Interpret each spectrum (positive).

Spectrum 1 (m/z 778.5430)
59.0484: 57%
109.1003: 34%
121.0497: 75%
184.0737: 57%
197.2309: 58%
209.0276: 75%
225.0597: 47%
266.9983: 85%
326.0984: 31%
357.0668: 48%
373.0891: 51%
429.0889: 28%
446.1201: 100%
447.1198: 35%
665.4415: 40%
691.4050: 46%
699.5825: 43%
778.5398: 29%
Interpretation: Lipid: PC 36:6 (C44H76NO8P, [M+H]+). RT 70 s.
Peaks: 778.5398 = precursor; 699.5825 = C44H77NO5+•; 665.4415 = C37H64NO7P+•; 121.0497 = C4H9O4+; 109.1003 = C8H13+; 59.0484 = C3H7O+

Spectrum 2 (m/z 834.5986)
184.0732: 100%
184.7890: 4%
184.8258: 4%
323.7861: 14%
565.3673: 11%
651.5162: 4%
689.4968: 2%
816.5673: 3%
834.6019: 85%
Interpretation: phosphatidylcholine; PC 40:6; C48H84NO8P; [M+H]+. RT 70 s.
Peaks: 834.6019 = precursor; 565.3673 = C32H54O6P+

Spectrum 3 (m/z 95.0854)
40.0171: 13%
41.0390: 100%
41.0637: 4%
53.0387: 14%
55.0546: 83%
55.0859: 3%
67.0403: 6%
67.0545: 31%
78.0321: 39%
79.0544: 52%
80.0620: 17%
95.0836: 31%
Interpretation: The ion is C7H11+. RT 265 s.
Peaks: 79.0544 = C6H7+ loss of CH4; 67.0545 = C5H7+ loss of C2H4; 55.0546 = C4H7+ loss of C3H4; 53.0387 = C4H5+ loss of C3H6; 41.0390 = C3H5+ loss of C4H6

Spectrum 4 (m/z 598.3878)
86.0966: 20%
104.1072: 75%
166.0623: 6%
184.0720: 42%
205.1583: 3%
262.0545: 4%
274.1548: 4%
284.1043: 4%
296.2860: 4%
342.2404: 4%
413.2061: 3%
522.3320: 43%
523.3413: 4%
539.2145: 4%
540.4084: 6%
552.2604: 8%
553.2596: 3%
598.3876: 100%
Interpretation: Lipid: LPC 24:5 (C32H56NO7P, [M+H]+). RT 348 s.
Peaks: 598.3876 = precursor; 522.3320 = C29H49NO5P+ loss of C3H8O2; 413.2061 = C21H34O6P+; 284.1043 = C13H19NO4P+; 274.1548 = C13H25NO3P+; 166.0623 = C5H13NO3P+; 104.1072 = C5H14NO+; 86.0966 = C5H12N+

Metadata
Sample origin: Homo sapiens
Acquired on: 6545 Q-TOF LC/MS
Sample: dose: 2 uL injection
Project: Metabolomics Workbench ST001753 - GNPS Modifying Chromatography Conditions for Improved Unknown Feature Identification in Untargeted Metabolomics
